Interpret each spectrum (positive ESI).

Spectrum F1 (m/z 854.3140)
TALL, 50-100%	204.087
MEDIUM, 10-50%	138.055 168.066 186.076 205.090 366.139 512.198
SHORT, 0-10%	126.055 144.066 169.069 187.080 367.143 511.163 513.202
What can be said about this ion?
Glycan LNFP I, CC(=O)NC1C(OC2C(O)C(CO)OC(OC3C(CO)OC(O)C(O)C3O)C2O)OC(CO)C(O)C1OC1OC(CO)C(O)C(O)C1OC1OC(C)C(O)C(O)C1O or a close isomer (C32H55NO25, [M+H]+). tR 0.3 min.
Fragment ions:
126.055 C6H8NO2+
138.055 C7H8NO2+
168.066 C8H10NO3+
186.076 C8H12NO4+
204.087 C8H14NO5+
366.139 C14H24NO10+
511.163 C20H31O15+
512.198 C20H34NO14+
Possible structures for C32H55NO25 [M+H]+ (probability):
CC(=O)NC1C(OC2C(CO)OC(OC3C(CO)OC(O)C(O)C3O)C(O)C2O)OC(CO)C(OC2OC(CO)C(O)C(O)C2O)C1OC1OC(C)C(O)C(O)C1O, p=6%
Glycan LNFP III, CC(=O)NC1C(OC2C(O)C(CO)OC(OC3C(CO)OC(O)C(O)C3O)C2O)OC(CO)C(OC2OC(CO)C(O)C(O)C2O)C1OC1OC(C)C(O)C(O)C1O, p=5%
Glycan LNFP I, CC(=O)NC1C(OC2C(O)C(CO)OC(OC3C(CO)OC(O)C(O)C3O)C2O)OC(CO)C(O)C1OC1OC(CO)C(O)C(O)C1OC1OC(C)C(O)C(O)C1O, p=5%
Lacto-N-fucopentaose-2, CC(=O)NC1C(OC2C(O)C(CO)OC(OC(C(O)CO)C(O)C(O)C=O)C2O)OC(CO)C(OC2OC(C)C(O)C(O)C2O)C1OC1OC(CO)C(O)C(O)C1O, p=4%
CC(=O)NC1C(OC2C(O)C(CO)OC(OC3C(CO)OC(O)C(O)C3O)C2O)OC(CO)C(OC2OC(C)C(O)C(O)C2O)C1OC1OC(CO)C(O)C(O)C1O, p=4%
none of these, p=76%

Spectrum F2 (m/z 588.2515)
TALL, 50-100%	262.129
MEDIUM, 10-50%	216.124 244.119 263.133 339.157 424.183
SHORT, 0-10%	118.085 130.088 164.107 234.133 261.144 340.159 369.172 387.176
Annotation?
Likely formula C23H41NO16 ([M+H]+, ion C23H42NO16+). tR 0.5 min.
Fragment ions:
130.088 C6H12NO2+
216.124 C10H18NO4+
234.133 C10H20NO5+
244.119 C11H18NO5+
262.129 C11H20NO6+
424.183 C17H30NO11+

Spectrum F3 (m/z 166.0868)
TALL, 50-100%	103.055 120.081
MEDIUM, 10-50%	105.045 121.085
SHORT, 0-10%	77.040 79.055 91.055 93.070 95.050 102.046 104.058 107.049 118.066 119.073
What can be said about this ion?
Neutral formula C9H11NO2 ([M+H]+); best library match Phenylalanine, SMILES NC(Cc1ccccc1)C(=O)O. tR 0.5 min.
Fragment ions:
79.055 C6H7+
91.055 C7H7+ benzyl/tropylium
93.070 C7H9+
95.050 C6H7O+
103.055 C8H7+
118.066 C8H8N+
120.081 C8H10N+ phenylalanine immonium

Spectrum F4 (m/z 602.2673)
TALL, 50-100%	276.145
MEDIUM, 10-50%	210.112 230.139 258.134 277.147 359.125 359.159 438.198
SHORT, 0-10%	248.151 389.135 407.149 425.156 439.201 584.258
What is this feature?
Likely formula C24H43NO16 ([M+H]+, ion C24H44NO16+). tR 0.5 min.
Fragment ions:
210.112 C11H16NO3+
230.139 C11H20NO4+
248.151 C11H22NO5+
258.134 C12H20NO5+
276.145 C12H22NO6+
359.159 C16H25NO8+•
438.198 C18H32NO11+
584.258 C24H42NO15+

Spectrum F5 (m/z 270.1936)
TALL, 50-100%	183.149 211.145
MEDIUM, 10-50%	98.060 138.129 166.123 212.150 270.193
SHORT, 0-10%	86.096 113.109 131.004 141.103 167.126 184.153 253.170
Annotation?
Likely formula C12H23N5O2 ([M+H]+, ion C12H24N5O2+). tR 0.7 min.
Fragment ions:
86.096 C5H12N+
98.060 C5H8NO+
113.109 C6H13N2+
138.129 C9H16N+
141.103 C7H13N2O+
166.123 C10H16NO+
183.149 C10H19N2O+
211.145 C11H19N2O2+
270.193 C12H24N5O2+ (precursor)
Possible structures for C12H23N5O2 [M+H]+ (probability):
cyclo(L-Leu-Arg), CC(C)CC1NC(=O)C(CCCNC(=N)N)NC1=O, p=44%
CCC(C)C1NC(=O)C(CCCNC(=N)N)NC1=O (in silico), p=7%
none of these, p=49%

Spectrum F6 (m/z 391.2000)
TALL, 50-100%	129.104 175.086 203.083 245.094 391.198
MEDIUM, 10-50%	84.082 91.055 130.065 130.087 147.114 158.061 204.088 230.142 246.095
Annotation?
Likely formula C19H26N4O5 ([M+H]+, ion C19H27N4O5+). Class: Carboxylic acids and derivatives. tR 0.8 min.
Fragment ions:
91.055 C7H7+
129.104 C6H13N2O+
130.065 C9H8N+
130.087 C6H12NO2+
147.114 C6H15N2O2+
158.061 C10H8NO+
175.086 C10H11N2O+
203.083 C11H11N2O2+
230.142 C14H18N2O+•
245.094 C13H13N2O3+
391.198 C19H27N4O5+ (precursor)
Possible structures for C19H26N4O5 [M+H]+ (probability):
NCCCCC(NC(=O)CC1NC(=O)C(Cc2ccccc2)NC1=O)C(=O)O (in silico), p=19%
none of these, p=81%

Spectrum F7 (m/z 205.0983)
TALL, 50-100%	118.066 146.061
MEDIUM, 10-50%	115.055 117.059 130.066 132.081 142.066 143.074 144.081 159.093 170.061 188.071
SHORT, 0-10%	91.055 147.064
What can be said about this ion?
Tryptophan, C11H12N2O2, [M+H]+, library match (level 2). SMILES NC(Cc1c[nH]c2ccccc12)C(=O)O. Class: Indoles and derivatives. tR 0.9 min.
Fragment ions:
91.055 C7H7+
115.055 C9H7+
118.066 C8H8N+
130.066 C9H8N+ indolylmethyl (quinolinium)
132.081 C9H10N+
142.066 C10H8N+
143.074 C10H9N+•
144.081 C10H10N+
146.061 C9H8NO+
159.093 C10H11N2+ tryptophan immonium
170.061 C11H8NO+
188.071 C11H10NO2+

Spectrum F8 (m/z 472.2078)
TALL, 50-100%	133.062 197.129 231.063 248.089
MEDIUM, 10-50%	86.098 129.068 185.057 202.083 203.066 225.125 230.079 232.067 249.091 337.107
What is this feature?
Likely formula C19H29N5O9 ([M+H]+, ion C19H30N5O9+). tR 1.0 min.
Fragment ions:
133.062 C7H7N3+•
185.057 C7H9N2O4+
197.129 C10H17N2O2+
202.083 C7H12N3O4+
203.066 C7H11N2O5+
225.125 C14H15N3+•
231.063 C8H11N2O6+
248.089 C8H14N3O6+
337.107 C18H15N3O4+•

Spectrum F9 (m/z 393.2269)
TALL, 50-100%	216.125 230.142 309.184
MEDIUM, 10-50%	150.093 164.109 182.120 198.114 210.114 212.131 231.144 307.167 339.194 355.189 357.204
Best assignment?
Likely formula C17H32N2O8 ([M+H]+, ion C17H33N2O8+). Class: Carboxylic acids and derivatives. tR 1.3 min.
Fragment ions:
198.114 C10H16NO3+
210.114 C11H16NO3+
212.131 C14H16N2+•
216.125 C10H18NO4+
230.142 C14H18N2O+•
307.167 C16H23N2O4+
339.194 C17H27N2O5+
357.204 C17H29N2O6+

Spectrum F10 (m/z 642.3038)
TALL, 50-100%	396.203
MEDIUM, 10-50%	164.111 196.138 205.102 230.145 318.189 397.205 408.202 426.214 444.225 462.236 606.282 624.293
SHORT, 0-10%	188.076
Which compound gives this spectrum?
Formula C32H38F3N7O4 ([M+H]+), rings plus double bonds: 16. No structure assigned. tR 2.9 min.
Fragment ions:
606.282 C32H35F3N7O2+
624.293 C32H37F3N7O3+

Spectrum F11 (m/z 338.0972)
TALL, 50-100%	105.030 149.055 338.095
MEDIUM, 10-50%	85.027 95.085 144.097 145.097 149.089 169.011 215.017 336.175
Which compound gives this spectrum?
Formula C15H16FN3O3S ([M+H]+), rings plus double bonds: 9. No structure assigned. tR 5.0 min.
Fragment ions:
95.085 C7H11+
105.030 C2H5N2O3+
145.097 C6H13N2O2+
149.055 C5H10FN2S+
338.095 C15H17FN3O3S+ (precursor)

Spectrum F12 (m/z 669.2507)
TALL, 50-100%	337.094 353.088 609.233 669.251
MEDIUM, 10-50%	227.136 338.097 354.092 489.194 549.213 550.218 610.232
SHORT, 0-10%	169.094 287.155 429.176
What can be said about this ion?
Unassigned. tR 5.3 min.

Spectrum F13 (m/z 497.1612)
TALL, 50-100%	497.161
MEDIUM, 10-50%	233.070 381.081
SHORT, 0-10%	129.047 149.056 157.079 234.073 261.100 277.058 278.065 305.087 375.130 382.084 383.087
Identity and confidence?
Unknown. tR 5.7 min.

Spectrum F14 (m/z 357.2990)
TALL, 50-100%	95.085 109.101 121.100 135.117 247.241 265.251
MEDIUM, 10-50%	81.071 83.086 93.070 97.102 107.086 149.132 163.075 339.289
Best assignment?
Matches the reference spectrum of MG 18:1: C21H40O4, ion [M+H]+. Class: monoacylglycerol. tR 8.0 min.
Fragment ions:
81.071 C6H9+
83.086 C6H11+
93.070 C7H9+
95.085 C7H11+
97.102 C7H13+
107.086 C8H11+
109.101 C8H13+
121.100 C9H13+
135.117 C10H15+
149.132 C11H17+
247.241 C18H31+
265.251 C18H33O+
339.289 C21H39O3+

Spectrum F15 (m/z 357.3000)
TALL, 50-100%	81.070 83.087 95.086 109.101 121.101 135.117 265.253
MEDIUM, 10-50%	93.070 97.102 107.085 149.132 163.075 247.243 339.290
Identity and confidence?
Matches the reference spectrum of MG 18:1: C21H40O4, ion [M+H]+. Belongs to monoacylglycerol. tR 8.1 min.
Fragment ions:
81.070 C6H9+
83.087 C6H11+
93.070 C7H9+
95.086 C7H11+
97.102 C7H13+
107.085 C8H11+
109.101 C8H13+
121.101 C9H13+
135.117 C10H15+
149.132 C11H17+
247.243 C18H31+
265.253 C18H33O+
339.290 C21H39O3+

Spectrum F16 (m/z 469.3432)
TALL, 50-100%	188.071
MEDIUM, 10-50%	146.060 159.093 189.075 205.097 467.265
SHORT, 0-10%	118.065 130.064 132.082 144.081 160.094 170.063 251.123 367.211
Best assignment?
Likely formula C29H44N2O3 ([M+H]+, ion C29H45N2O3+). Class: Carboxylic acids and derivatives. tR 8.3 min.
Fragment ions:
130.064 C9H8N+
132.082 C9H10N+
144.081 C10H10N+
146.060 C9H8NO+
159.093 C10H11N2+
188.071 C11H10NO2+
205.097 C11H13N2O2+

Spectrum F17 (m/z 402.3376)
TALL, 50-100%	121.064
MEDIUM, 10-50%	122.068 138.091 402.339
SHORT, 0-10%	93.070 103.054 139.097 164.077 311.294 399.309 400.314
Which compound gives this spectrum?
Likely formula C26H43NO2 ([M+H]+, ion C26H44NO2+). Class: Phenols. tR 8.3 min.
Fragment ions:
121.064 C8H9O+
138.091 C8H12NO+
311.294 C20H39O2+
402.339 C26H44NO2+ (precursor)

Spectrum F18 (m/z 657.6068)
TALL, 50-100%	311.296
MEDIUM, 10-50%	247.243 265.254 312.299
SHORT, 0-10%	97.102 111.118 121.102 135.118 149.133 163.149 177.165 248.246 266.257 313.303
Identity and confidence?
The ion is C40H81O6+. Class: Fatty Acyls. tR 8.5 min.
Fragment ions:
135.118 C10H15+
149.133 C11H17+
247.243 C18H31+
265.254 C18H33O+
311.296 C20H39O2+

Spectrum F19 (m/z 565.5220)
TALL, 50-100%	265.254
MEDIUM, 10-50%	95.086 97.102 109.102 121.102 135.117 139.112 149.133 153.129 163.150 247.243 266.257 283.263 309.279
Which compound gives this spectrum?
The ion is C36H69O4+. tR 8.6 min.
Fragment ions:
95.086 C7H11+
97.102 C7H13+
109.102 C8H13+
121.102 C9H13+
135.117 C10H15+
139.112 C9H15O+
149.133 C11H17+
153.129 C10H17O+
163.150 C12H19+
247.243 C18H31+
265.254 C18H33O+
283.263 C18H35O2+
309.279 C20H37O2+

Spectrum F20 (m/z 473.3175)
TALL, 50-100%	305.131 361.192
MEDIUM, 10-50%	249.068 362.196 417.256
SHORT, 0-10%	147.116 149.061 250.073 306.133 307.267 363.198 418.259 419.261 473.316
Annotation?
Likely formula C29H45O3P ([M+H]+, ion C29H46O3P+). Class: Benzene and substituted derivatives. tR 9.3 min.
Fragment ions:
249.068 C13H14O3P+
305.131 C17H22O3P+
361.192 C21H30O3P+
417.256 C25H38O3P+
473.316 C29H46O3P+ (precursor)
Possible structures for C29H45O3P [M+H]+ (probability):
CC(C)(C)c1ccc(OP(C)(=O)Oc2ccc(C(C)(C)C)cc2C(C)(C)C)c(C(C)(C)C)c1, p=25%
bis(2,4-ditert-butylphenyl) methyl phosphite, COP(Oc1ccc(C(C)(C)C)cc1C(C)(C)C)Oc1ccc(C(C)(C)C)cc1C(C)(C)C, p=14%
Cc1cc(C(C)(C)C)c(OP(O)Oc2ccc(C(C)(C)C)cc2C(C)(C)C)c(C(C)(C)C)c1, p=11%
none of these, p=50%

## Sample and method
Species: Homo sapiens
Instrument: maXis
Preparation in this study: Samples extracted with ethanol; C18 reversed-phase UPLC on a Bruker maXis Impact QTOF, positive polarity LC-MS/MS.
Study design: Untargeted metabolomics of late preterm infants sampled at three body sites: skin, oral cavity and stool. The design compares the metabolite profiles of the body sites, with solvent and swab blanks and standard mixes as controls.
Material: feces
Clinical group: healthy late preterm infant
Method: C18 RP-UPLC maXis Impact positive mode
Tags: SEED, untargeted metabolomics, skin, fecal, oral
